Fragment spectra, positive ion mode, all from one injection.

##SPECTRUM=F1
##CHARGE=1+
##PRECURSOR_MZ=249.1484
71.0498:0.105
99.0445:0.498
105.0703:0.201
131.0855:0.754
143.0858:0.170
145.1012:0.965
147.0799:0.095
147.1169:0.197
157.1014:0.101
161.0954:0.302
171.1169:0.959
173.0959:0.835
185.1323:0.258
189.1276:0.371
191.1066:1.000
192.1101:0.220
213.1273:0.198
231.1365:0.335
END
Ion formula C15H21O3+; adduct and structure open. This ion alone may not settle the call. RT = 386 s.
Peaks: 213.1273 C15H17O+ loss of 2 H2O | 191.1066 C12H15O2+ loss of C3H6O | 189.1276 C13H17O+ loss of C2H4O2 | 185.1323 C14H17+ loss of CH2O2 + H2O | 173.0959 C12H13O+ loss of C3H8O2 | 171.1169 C13H15+ loss of C2H6O3 | 161.0954 C11H13O+ loss of C4H8O2 | 157.1014 C12H13+ loss of C3H8O3 | 147.1169 C11H15+ loss of C4H6O3 | 147.0799 C10H11O+ loss of C5H10O2 | 145.1012 C11H13+ loss of C4H8O3 | 143.0858 C11H11+ loss of C4H10O3 | 131.0855 C10H11+ loss of C5H10O3 | 105.0703 C8H9+ loss of C7H12O3 | 99.0445 C5H7O2+ loss of C10H14O | 71.0498 C4H7O+ loss of C11H14O2

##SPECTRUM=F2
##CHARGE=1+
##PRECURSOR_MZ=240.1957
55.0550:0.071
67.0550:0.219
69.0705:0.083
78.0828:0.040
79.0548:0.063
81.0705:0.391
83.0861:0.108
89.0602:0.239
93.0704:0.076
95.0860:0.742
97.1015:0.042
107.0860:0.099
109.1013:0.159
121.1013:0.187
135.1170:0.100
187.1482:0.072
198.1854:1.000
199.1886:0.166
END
Ion formula C14H26NO2+; adduct and structure open. RT = 600 s.
Peaks: 198.1854 C12H24NO+ loss of C2H2O | 187.1482 C14H19+ loss of 2 H2O + NH3 | 135.1170 C10H15+ loss of C4H11NO2 | 121.1013 C9H13+ loss of C5H13NO2 | 109.1013 C8H13+ loss of C6H13NO2 | 107.0860 C8H11+ loss of C6H15NO2 | 97.1015 C7H13+ loss of C7H13NO2 | 95.0860 C7H11+ loss of C7H15NO2 | 93.0704 C7H9+ loss of C7H17NO2 | 83.0861 C6H11+ loss of C8H15NO2 | 81.0705 C6H9+ loss of C8H17NO2 | 79.0548 C6H7+ loss of C8H19NO2 | 69.0705 C5H9+ loss of C9H17NO2 | 67.0550 C5H7+ loss of C9H19NO2 | 55.0550 C4H7+ loss of C10H19NO2

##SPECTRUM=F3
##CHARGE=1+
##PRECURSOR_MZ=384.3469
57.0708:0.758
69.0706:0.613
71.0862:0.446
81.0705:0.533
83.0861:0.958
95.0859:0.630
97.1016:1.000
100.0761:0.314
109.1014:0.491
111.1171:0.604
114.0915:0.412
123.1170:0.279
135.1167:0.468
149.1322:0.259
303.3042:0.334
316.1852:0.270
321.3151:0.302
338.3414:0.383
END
C23H46NO3+; most likely C23H45NO3 as [M+H]+. No structure assigned. RT = 2029 s.
Peaks: 338.3414 C22H44NO+ loss of CH2O2 | 321.3151 C22H41O+ loss of CH5NO2 | 303.3042 C22H39+ loss of CH7NO3 | 149.1322 C11H17+ | 135.1167 C10H15+ | 123.1170 C9H15+ | 114.0915 C6H12NO+ | 111.1171 C8H15+ | 109.1014 C8H13+ | 100.0761 C5H10NO+ | 97.1016 C7H13+ | 95.0859 C7H11+ | 83.0861 C6H11+ | 81.0705 C6H9+ | 71.0862 C5H11+ | 69.0706 C5H9+ | 57.0708 C4H9+

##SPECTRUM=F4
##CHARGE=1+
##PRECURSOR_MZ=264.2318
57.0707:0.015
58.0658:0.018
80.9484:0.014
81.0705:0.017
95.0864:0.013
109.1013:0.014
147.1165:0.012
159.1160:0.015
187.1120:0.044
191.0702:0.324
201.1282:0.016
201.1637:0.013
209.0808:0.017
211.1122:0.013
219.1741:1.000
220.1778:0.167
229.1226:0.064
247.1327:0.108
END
Ion formula C17H30NO+; adduct and structure open. RT = 464 s.
Peaks: 219.1741 C15H23O+ loss of C2H7N

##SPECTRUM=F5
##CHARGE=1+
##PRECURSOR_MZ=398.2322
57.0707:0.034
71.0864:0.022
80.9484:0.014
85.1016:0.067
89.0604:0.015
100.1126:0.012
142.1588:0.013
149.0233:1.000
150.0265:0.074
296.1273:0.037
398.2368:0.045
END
Ion formula C24H32NO4+; adduct and structure open. RT = 1849 s.
Peaks: 398.2368 precursor | 149.0233 C8H5O3+ | 85.1016 C6H13+

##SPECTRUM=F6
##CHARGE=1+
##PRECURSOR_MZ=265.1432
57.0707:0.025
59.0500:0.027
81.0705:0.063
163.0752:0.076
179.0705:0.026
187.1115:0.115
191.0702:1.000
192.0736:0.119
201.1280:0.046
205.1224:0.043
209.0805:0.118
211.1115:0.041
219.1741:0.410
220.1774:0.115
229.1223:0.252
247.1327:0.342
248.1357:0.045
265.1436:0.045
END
C15H21O4+; most likely C15H20O4 as [M+H]+. No structure assigned. RT = 461 s.
Peaks: 265.1436 precursor | 247.1327 C15H19O3+ loss of H2O | 229.1223 C15H17O2+ loss of 2 H2O | 211.1115 C15H15O+ loss of 3 H2O | 209.0805 C11H13O4+ loss of C4H8 | 205.1224 C13H17O2+ loss of C2H4O2 | 201.1280 C14H17O+ loss of CH2O2 + H2O | 191.0702 C11H11O3+ loss of C4H10O | 187.1115 C13H15O+ loss of C2H6O3 | 163.0752 C10H11O2+ loss of C5H10O2 | 81.0705 C6H9+ loss of C9H12O4

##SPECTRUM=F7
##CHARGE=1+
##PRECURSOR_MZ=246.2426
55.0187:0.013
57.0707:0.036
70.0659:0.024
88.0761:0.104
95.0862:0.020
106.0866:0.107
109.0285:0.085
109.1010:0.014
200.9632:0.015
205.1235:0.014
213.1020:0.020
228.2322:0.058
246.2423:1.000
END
Ion formula C14H32NO2+; adduct and structure open. Likely class: Fatty Acyls. RT = 453 s.
Peaks: 246.2423 precursor | 228.2322 C14H30NO+ loss of H2O | 109.1010 C8H13+ loss of C6H19NO2 | 95.0862 C7H11+ loss of C7H21NO2 | 57.0707 C4H9+ loss of C10H23NO2 | 55.0187 C3H3O+ loss of C11H29NO

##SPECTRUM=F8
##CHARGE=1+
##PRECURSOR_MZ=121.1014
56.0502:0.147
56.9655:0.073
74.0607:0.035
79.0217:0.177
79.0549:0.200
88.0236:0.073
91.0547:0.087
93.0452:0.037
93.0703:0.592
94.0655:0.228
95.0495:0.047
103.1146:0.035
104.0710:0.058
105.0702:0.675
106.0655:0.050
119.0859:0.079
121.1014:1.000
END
Ion formula C9H13+; adduct and structure open. RT = 563 s.
Peaks: 121.1014 precursor | 105.0702 C8H9+ loss of CH4 | 93.0703 C7H9+ loss of C2H4 | 91.0547 C7H7+ loss of C2H6 | 79.0549 C6H7+ loss of C3H6

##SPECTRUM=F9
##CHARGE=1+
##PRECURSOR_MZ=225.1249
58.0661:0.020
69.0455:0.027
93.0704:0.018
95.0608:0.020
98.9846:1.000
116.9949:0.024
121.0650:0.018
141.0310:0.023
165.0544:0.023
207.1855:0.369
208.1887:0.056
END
C9H22O4P+; most likely C9H21O4P as [M+H]+. No structure assigned. Likely class: Organic phosphoric acids and derivatives. RT = 567 s.
Peaks: 98.9846 H4O4P+ loss of C9H18

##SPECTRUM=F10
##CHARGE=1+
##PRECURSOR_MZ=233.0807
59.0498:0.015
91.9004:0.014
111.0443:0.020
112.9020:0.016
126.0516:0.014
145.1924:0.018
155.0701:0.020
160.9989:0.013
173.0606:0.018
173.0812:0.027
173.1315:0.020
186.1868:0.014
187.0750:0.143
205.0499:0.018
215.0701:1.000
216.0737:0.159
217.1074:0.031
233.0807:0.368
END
C13H13O4+; most likely C13H12O4 as [M+H]+. No structure assigned. RT = 368 s.
Peaks: 233.0807 precursor | 215.0701 C13H11O3+ loss of H2O | 187.0750 C12H11O2+ loss of CH2O2

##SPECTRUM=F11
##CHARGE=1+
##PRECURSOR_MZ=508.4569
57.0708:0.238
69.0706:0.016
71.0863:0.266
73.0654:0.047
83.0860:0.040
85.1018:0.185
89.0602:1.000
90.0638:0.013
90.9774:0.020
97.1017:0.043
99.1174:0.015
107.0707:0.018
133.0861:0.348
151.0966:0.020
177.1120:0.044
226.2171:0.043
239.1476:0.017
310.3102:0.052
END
C28H62NO6+; most likely C28H58O6 as [M+NH4]+. No structure assigned. Likely class: Organooxygen compounds. RT = 2142 s.
Peaks: 226.2171 C14H28NO+ | 97.1017 C7H13+ | 85.1018 C6H13+ | 73.0654 C4H9O+ | 71.0863 C5H11+ | 57.0708 C4H9+
Ranked candidates for C28H58O6 [M+NH4]+: 2-[2-[2-[2-(2-octadecoxyethoxy)ethoxy]ethoxy]ethoxy]ethanol, CCCCCCCCCCCCCCCCCCOCCOCCOCCOCCOCCO, p=49% | not listed, p=51%

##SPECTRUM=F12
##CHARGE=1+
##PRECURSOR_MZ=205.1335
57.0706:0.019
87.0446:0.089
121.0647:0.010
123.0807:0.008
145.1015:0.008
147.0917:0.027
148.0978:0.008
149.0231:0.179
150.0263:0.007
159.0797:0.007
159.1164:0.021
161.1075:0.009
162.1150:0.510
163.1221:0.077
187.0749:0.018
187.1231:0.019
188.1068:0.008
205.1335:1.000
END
Ion formula C12H17N2O+; adduct and structure open. RT = 417 s.
Peaks: 205.1335 precursor | 163.1221 C10H15N2+ loss of C2H2O | 162.1150 C10H14N2+• | 147.0917 C9H11N2+ loss of C3H6O

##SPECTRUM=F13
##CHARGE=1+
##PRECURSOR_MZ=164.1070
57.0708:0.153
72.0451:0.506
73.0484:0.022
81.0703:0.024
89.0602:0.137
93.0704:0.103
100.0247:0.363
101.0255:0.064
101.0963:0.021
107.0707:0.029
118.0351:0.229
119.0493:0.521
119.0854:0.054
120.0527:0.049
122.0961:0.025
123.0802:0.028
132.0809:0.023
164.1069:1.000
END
C10H14NO+; most likely C10H13NO as [M+H]+. No structure assigned. RT = 389 s.
Peaks: 164.1069 precursor | 132.0809 C9H10N+ loss of CH4O | 123.0802 C8H11O+ loss of C2H3N | 122.0961 C8H12N+ loss of C2H2O | 119.0854 C9H11+ loss of CH3NO | 119.0493 C8H7O+ loss of C2H7N | 93.0704 C7H9+ loss of C3H5NO | 81.0703 C6H9+ loss of C4H5NO | 72.0451 C3H6NO+ loss of C7H8 | 57.0708 C4H9+ loss of C6H5NO

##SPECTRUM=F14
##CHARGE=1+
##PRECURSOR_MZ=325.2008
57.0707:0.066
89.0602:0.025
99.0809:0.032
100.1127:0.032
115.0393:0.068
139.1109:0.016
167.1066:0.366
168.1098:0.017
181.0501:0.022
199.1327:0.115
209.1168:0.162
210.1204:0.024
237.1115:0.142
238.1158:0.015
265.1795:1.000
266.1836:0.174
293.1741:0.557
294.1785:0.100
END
C18H29O5+; most likely C18H28O5 as [M+H]+. No structure assigned. RT = 799 s.
Peaks: 293.1741 C17H25O4+ loss of CH4O | 265.1795 C16H25O3+ loss of C2H4O2 | 237.1115 C13H17O4+ loss of C5H12O | 209.1168 C12H17O3+ loss of C6H12O2 | 199.1327 C11H19O3+ loss of C7H10O2 | 167.1066 C10H15O2+ loss of C8H14O3 | 115.0393 C5H7O3+ | 57.0707 C4H9+

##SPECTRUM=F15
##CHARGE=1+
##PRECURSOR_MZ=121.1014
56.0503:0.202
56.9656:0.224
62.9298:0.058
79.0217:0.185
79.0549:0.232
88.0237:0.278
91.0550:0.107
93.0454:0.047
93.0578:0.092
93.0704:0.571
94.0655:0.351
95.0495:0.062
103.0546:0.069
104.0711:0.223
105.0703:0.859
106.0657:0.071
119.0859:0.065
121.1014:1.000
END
Ion formula C9H13+; adduct and structure open. RT = 536 s.
Peaks: 121.1014 precursor | 105.0703 C8H9+ loss of CH4 | 93.0704 C7H9+ loss of C2H4 | 91.0550 C7H7+ loss of C2H6 | 79.0549 C6H7+ loss of C3H6

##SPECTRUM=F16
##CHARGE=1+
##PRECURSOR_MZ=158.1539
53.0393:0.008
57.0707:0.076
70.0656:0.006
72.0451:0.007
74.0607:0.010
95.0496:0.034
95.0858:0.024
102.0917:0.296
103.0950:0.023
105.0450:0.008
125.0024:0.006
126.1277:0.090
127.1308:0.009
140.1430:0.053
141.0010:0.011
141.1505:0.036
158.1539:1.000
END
C9H20NO+; most likely C9H19NO as [M+H]+. No structure assigned. RT = 578 s.
Peaks: 158.1539 precursor | 140.1430 C9H18N+ loss of H2O | 126.1277 C8H16N+ loss of CH4O | 102.0917 C5H12NO+ loss of C4H8 | 95.0858 C7H11+ loss of C2H9NO | 57.0707 C4H9+ loss of C5H11NO

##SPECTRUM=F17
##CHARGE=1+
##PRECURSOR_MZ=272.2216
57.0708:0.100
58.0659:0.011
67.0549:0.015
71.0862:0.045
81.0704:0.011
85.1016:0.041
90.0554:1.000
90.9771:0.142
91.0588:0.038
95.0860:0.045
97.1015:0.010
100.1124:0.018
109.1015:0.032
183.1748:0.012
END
Level 2: C15H29NO3 | [M+H]+ | C(CCCCC)CCCCCC(=O)NC(C)C(=O)O Alternative with the same formula: N-Dodecanoyl-N-methylglycine. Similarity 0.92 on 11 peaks. RT = 2204 s.
Peaks: 183.1748 C12H23O+ loss of C3H7NO2 | 109.1015 C8H13+ loss of C7H17NO3 | 97.1015 C7H13+ loss of C8H17NO3 | 95.0860 C7H11+ loss of C8H19NO3 | 90.0554 C3H8NO2+ loss of C12H22O | 85.1016 C6H13+ loss of C9H17NO3 | 81.0704 C6H9+ loss of C9H21NO3 | 71.0862 C5H11+ | 67.0549 C5H7+ | 57.0708 C4H9+

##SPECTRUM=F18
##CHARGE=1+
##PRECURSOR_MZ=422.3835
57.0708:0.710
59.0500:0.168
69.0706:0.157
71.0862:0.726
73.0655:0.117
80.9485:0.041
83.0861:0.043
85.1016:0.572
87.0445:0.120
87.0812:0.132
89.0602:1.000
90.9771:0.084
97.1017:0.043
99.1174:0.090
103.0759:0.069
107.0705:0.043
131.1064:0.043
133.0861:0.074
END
C23H52NO5+; most likely C23H48O5 as [M+NH4]+. No structure assigned. RT = 1998 s.
Peaks: 131.1064 C7H15O2+ | 107.0705 C4H11O3+ | 103.0759 C5H11O2+ | 99.1174 C7H15+ | 97.1017 C7H13+ | 87.0812 C5H11O+ | 87.0445 C4H7O2+ | 85.1016 C6H13+ | 83.0861 C6H11+ | 73.0655 C4H9O+ | 71.0862 C5H11+ | 69.0706 C5H9+ | 59.0500 C3H7O+ | 57.0708 C4H9+

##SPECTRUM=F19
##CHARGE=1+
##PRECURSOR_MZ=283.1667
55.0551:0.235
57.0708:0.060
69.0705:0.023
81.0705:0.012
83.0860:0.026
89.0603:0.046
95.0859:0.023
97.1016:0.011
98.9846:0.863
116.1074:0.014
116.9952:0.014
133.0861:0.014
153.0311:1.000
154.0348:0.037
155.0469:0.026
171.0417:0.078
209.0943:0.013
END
C12H28O5P+; most likely C12H27O5P as [M+H]+. No structure assigned. Likely class: Organic phosphoric acids and derivatives. RT = 588 s.
Peaks: 171.0417 C4H12O5P+ loss of C8H16 | 153.0311 C4H10O4P+ loss of C8H18O | 98.9846 H4O4P+ loss of C12H24O | 89.0603 C4H9O2+ loss of C8H19O3P | 57.0708 C4H9+ | 55.0551 C4H7+
Ranked candidates for C12H27O5P [M+H]+: dibutyl 3-hydroxybutyl phosphate, CCCCOP(=O)(OCCCC)OCCC(C)O, p=7% | CCCCOP(=O)(OCCCC)OCC(O)CC (in silico), p=4% | not listed, p=89%

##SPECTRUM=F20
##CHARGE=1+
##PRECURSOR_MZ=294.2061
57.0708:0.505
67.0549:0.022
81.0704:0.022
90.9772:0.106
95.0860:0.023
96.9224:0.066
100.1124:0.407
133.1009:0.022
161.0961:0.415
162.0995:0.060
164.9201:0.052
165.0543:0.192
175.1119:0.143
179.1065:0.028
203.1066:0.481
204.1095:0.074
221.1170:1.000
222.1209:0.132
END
Ion formula C17H28NO3+; adduct and structure open. RT = 1484 s.
Peaks: 221.1170 C13H17O3+ loss of C4H11N | 175.1119 C12H15O+ loss of C5H13NO2 | 165.0543 C9H9O3+ loss of C8H19N | 161.0961 C11H13O+ loss of C6H15NO2 | 100.1124 C6H14N+ loss of C11H14O3 | 57.0708 C4H9+

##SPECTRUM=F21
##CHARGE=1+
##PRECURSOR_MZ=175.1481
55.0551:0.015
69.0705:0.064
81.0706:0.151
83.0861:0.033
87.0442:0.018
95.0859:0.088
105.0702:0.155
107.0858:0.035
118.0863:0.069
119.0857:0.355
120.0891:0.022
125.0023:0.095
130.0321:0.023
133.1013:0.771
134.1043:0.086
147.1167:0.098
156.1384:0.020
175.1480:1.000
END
Ion formula C13H19+; adduct and structure open. RT = 659 s.
Peaks: 175.1480 precursor | 147.1167 C11H15+ loss of C2H4 | 133.1013 C10H13+ loss of C3H6 | 119.0857 C9H11+ loss of C4H8 | 107.0858 C8H11+ loss of C5H8 | 105.0702 C8H9+ loss of C5H10 | 95.0859 C7H11+ loss of C6H8 | 83.0861 C6H11+ loss of C7H8 | 81.0706 C6H9+ loss of C7H10 | 69.0705 C5H9+ loss of C8H10
Ranked candidates for C13H20O [M+H-H2O]+: 2,5,5-trimethyl-1,3,6,7-tetrahydronaphthalen-2-ol, CC1(O)CC=C2C(=CCCC2(C)C)C1, p=12% | CC1=CC2=CC(O)CC(C)(C)C2CC1 (in silico), p=3% | not listed, p=85%

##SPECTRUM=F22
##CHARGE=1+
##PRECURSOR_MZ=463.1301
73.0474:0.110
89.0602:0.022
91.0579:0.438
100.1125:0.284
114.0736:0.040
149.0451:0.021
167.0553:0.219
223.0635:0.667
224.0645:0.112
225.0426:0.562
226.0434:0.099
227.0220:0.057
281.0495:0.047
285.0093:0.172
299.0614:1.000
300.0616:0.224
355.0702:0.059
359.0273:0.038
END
Ion formula C23H22F3N2O3S+; adduct and structure open. RT = 1821 s.
Peaks: 355.0702 C19H13F2N2OS+ loss of C4H9FO2 | 299.0614 C16H13NO3S+• | 100.1125 C6H14N+ | 91.0579 C4H11S+

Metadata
Species named by the depositors: Water
Study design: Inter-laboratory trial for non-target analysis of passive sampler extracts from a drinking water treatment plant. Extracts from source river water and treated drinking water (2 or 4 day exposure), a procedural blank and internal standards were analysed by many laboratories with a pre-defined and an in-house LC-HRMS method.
Material: drinking water passive sampler extract
Method: in-house method, reversed-phase LC-HRMS
Keywords: Network
